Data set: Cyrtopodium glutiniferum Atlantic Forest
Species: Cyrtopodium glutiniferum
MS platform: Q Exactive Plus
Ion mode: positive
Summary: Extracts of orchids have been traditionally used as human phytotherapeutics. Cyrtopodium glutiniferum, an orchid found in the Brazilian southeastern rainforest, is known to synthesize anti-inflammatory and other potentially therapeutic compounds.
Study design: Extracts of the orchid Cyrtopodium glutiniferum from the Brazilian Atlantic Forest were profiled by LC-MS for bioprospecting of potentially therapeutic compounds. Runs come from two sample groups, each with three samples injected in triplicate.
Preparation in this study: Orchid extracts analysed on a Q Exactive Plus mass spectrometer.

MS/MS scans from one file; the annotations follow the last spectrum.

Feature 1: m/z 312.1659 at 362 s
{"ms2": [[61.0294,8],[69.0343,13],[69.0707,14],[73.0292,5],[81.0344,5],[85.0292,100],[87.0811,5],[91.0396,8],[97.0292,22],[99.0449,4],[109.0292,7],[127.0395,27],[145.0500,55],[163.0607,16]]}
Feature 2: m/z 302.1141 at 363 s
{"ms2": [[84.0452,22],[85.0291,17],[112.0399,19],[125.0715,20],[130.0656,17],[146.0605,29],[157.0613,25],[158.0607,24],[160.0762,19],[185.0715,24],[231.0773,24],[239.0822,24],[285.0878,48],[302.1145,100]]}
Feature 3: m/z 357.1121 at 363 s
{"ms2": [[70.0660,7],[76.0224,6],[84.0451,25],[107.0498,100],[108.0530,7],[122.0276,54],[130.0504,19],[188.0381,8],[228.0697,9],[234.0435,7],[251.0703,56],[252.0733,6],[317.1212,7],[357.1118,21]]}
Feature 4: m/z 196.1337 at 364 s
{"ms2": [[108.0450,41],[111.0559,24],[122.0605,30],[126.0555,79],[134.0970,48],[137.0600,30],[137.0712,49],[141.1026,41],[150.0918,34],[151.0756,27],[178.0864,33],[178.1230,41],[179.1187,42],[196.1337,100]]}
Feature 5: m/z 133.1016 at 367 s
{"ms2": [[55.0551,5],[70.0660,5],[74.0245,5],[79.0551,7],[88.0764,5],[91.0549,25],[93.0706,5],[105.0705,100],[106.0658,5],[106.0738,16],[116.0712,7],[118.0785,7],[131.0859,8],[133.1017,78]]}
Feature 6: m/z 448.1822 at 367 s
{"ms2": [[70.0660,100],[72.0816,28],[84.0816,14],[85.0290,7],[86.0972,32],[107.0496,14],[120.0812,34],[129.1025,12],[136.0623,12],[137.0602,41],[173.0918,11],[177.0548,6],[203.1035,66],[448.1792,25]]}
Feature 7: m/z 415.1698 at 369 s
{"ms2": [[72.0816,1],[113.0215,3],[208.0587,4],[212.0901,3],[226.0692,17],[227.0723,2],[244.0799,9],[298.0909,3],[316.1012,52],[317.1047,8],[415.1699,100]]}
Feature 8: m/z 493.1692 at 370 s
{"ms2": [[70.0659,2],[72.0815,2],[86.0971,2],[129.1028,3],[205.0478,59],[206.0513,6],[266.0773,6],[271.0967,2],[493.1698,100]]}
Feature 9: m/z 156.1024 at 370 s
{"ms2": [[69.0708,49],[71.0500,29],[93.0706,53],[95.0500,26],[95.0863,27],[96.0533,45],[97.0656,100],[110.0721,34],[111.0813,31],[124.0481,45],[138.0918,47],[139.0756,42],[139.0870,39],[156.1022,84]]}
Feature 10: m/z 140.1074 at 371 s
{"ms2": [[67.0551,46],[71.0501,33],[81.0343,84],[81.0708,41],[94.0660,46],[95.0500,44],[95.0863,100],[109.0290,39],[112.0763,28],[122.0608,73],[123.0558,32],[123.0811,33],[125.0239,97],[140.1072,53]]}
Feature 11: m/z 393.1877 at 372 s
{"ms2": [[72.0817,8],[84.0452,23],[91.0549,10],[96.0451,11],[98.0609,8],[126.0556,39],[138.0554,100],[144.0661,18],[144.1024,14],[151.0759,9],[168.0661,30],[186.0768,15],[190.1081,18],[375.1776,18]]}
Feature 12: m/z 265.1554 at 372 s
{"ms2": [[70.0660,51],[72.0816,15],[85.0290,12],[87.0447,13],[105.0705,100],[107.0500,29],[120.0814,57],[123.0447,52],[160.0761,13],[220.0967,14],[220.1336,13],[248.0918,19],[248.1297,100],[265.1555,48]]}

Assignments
1 (312.1659): Likely formula C12H22O8 ([M+NH4]+, ion C12H26NO8+).
Peaks: m/z 163.0607 C6H11O5+ loss of C6H15NO3; m/z 145.0500 C6H9O4+ loss of C6H17NO4; m/z 127.0395 C6H7O3+ loss of C6H19NO5; m/z 109.0292 C6H5O2+; m/z 99.0449 C5H7O2+; m/z 97.0292 C5H5O2+; m/z 91.0396 C3H7O3+; m/z 87.0811 C5H11O+; m/z 85.0292 C4H5O2+; m/z 81.0344 C5H5O+; m/z 73.0292 C3H5O2+; m/z 69.0707 C5H9+; m/z 69.0343 C4H5O+; m/z 61.0294 C2H5O2+
2 (302.1141): Ion formula C15H16N3O4+; adduct and structure open.
Peaks: m/z 302.1145 C15H16N3O4+ (precursor); m/z 285.0878 C15H13N2O4+ loss of NH3; m/z 239.0822 C14H11N2O2+ loss of CH5NO2; m/z 231.0773 C12H11N2O3+ loss of C3H5NO; m/z 185.0715 C11H9N2O+ loss of C4H7NO3; m/z 160.0762 C10H10NO+ loss of C5H6N2O3; m/z 158.0607 C10H8NO+ loss of C5H8N2O3; m/z 157.0613 C6H9N2O3+ loss of C9H7NO; m/z 146.0605 C9H8NO+ loss of C6H8N2O3; m/z 130.0656 C9H8N+ loss of C6H8N2O4; m/z 125.0715 C6H9N2O+ loss of C9H7NO3; m/z 112.0399 C5H6NO2+ loss of C10H10N2O2; m/z 85.0291 C4H5O2+; m/z 84.0452 C4H6NO+
3 (357.1121): Likely formula C15H20N2O6S ([M+H]+, ion C15H21N2O6S+). Class: Carboxylic acids and derivatives.
Peaks: m/z 357.1118 C15H21N2O6S+ (precursor); m/z 251.0703 C8H15N2O5S+ loss of C7H6O; m/z 234.0435 C8H12NO5S+ loss of C7H9NO; m/z 228.0697 C10H14NO3S+ loss of C5H7NO3; m/z 130.0504 C5H8NO3+; m/z 122.0276 C3H8NO2S+; m/z 107.0498 C7H7O+; m/z 84.0451 C4H6NO+; m/z 76.0224 C2H6NS+; m/z 70.0660 C4H8N+
4 (196.1337): Ion formula C11H18NO2+; adduct and structure open.
Peaks: m/z 196.1337 C11H18NO2+ (precursor); m/z 178.1230 C11H16NO+ loss of H2O; m/z 151.0756 C9H11O2+ loss of C2H7N; m/z 150.0918 C9H12NO+ loss of C2H6O; m/z 137.0600 C8H9O2+ loss of C3H9N; m/z 134.0970 C9H12N+ loss of C2H6O2; m/z 126.0555 C6H8NO2+ loss of C5H10; m/z 122.0605 C7H8NO+ loss of C4H10O; m/z 108.0450 C6H6NO+ loss of C5H12O
5 (133.1016): Ion formula C10H13+; adduct and structure open. Class: Benzene and substituted derivatives.
Peaks: m/z 133.1017 C10H13+ (precursor); m/z 105.0705 C8H9+ loss of C2H4; m/z 93.0706 C7H9+ loss of C3H4; m/z 91.0549 C7H7+ loss of C3H6; m/z 79.0551 C6H7+ loss of C4H6; m/z 55.0551 C4H7+ loss of C6H6
6 (448.1822): Ion formula C19H30NO11+; adduct and structure open. This ion alone may not settle the call.
Peaks: m/z 448.1792 C19H30NO11+ (precursor); m/z 177.0548 C10H9O3+; m/z 137.0602 C8H9O2+; m/z 120.0812 C8H10N+; m/z 107.0496 C7H7O+; m/z 86.0972 C5H12N+; m/z 85.0290 C4H5O2+; m/z 84.0816 C5H10N+; m/z 72.0816 C4H10N+; m/z 70.0660 C4H8N+
7 (415.1698): Likely formula C16H28N2O9 ([M+Na]+, ion C16H28N2NaO9+).
Peaks: m/z 415.1699 C16H28N2NaO9+ (precursor); m/z 316.1012 C11H19NNaO8+ loss of C5H9NO; m/z 298.0909 C11H17NNaO7+ loss of C5H11NO2; m/z 244.0799 C8H15NNaO6+ loss of C8H13NO3; m/z 226.0692 C8H13NNaO5+ loss of C8H15NO4; m/z 212.0901 C8H15NNaO4+; m/z 208.0587 C8H11NNaO4+; m/z 113.0215 C3H6NaO3+
Candidates for C16H28N2O9 [M+Na]+, with the chance of each: CC(=O)NC1C(O)OC(CO)C(O)C1OC(C)C(=O)NC(C(=O)O)C(C)C (in silico) 0.11; CC(=O)NC(C=O)C(OC(C)C(=O)NC(C(=O)O)C(C)C)C(O)C(O)CO (in silico) 0.07; none of these 0.82
8 (493.1692): Likely formula C22H30O11 ([M+Na]+, ion C22H30NaO11+).
Peaks: m/z 493.1698 C22H30NaO11+ (precursor); m/z 205.0478 C9H10NaO4+
Candidates for C22H30O11 [M+Na]+, with the chance of each: COc1cc(C(O)C(CO)Oc2c(OC)cc(C(O)C(O)CO)cc2OC)cc(OC)c1O (in silico) 0.18; none of these 0.82
9 (156.1024): Ion formula C8H14NO2+; adduct and structure open.
Peaks: m/z 156.1022 C8H14NO2+ (precursor); m/z 139.0756 C8H11O2+ loss of NH3; m/z 138.0918 C8H12NO+ loss of H2O; m/z 111.0813 C7H11O+ loss of CH3NO; m/z 97.0656 C6H9O+ loss of C2H5NO; m/z 95.0863 C7H11+ loss of CH3NO2; m/z 95.0500 C6H7O+ loss of C2H7NO; m/z 93.0706 C7H9+ loss of CH5NO2; m/z 71.0500 C4H7O+ loss of C4H7NO; m/z 69.0708 C5H9+ loss of C3H5NO2
Candidates for C8H13NO2 [M+H]+, with the chance of each: C=C1CC(N)C(C(=O)O)C1C 0.07; Bemegride, CCC1(C)CC(=O)NC(=O)C1 0.04; none of these 0.89
10 (140.1074): Ion formula C8H14NO+; adduct and structure open.
Peaks: m/z 140.1072 C8H14NO+ (precursor); m/z 123.0811 C8H11O+ loss of NH3; m/z 112.0763 C6H10NO+ loss of C2H4; m/z 95.0863 C7H11+ loss of CH3NO; m/z 95.0500 C6H7O+ loss of C2H7N; m/z 94.0660 C6H8N+ loss of C2H6O; m/z 81.0708 C6H9+ loss of C2H5NO; m/z 81.0343 C5H5O+ loss of C3H9N; m/z 71.0501 C4H7O+ loss of C4H7N; m/z 67.0551 C5H7+ loss of C3H7NO
11 (393.1877): Likely formula C16H28N2O9 ([M+H]+, ion C16H29N2O9+).
Peaks: m/z 375.1776 C16H27N2O8+ loss of H2O; m/z 190.1081 C8H16NO4+; m/z 186.0768 C8H12NO4+; m/z 168.0661 C8H10NO3+; m/z 151.0759 C9H11O2+; m/z 144.1024 C7H14NO2+; m/z 144.0661 C6H10NO3+; m/z 138.0554 C7H8NO2+; m/z 126.0556 C6H8NO2+; m/z 98.0609 C5H8NO+; m/z 96.0451 C5H6NO+; m/z 91.0549 C7H7+; m/z 84.0452 C4H6NO+; m/z 72.0817 C4H10N+
Candidates for C16H28N2O9 [M+H]+, with the chance of each: CC(=O)NC1C(O)OC(CO)C(O)C1OC(C)C(=O)NC(C(=O)O)C(C)C (in silico) 0.10; CC(=O)NC(C=O)C(OC(C)C(=O)NC(C(=O)O)C(C)C)C(O)C(O)CO (in silico) 0.03; none of these 0.87
12 (265.1554): Likely formula C14H20N2O3 ([M+H]+, ion C14H21N2O3+).
Peaks: m/z 265.1555 C14H21N2O3+ (precursor); m/z 248.1297 C14H18NO3+ loss of NH3; m/z 220.1336 C13H18NO2+ loss of CH3NO; m/z 160.0761 C10H10NO+ loss of C4H11NO2; m/z 123.0447 C7H7O2+ loss of C7H14N2O; m/z 120.0814 C8H10N+ loss of C6H11NO3; m/z 107.0500 C7H7O+ loss of C7H14N2O2; m/z 105.0705 C8H9+ loss of C6H12N2O3; m/z 87.0447 C4H7O2+ loss of C10H14N2O; m/z 85.0290 C4H5O2+ loss of C10H16N2O; m/z 72.0816 C4H10N+ loss of C10H11NO3; m/z 70.0660 C4H8N+ loss of C10H13NO3
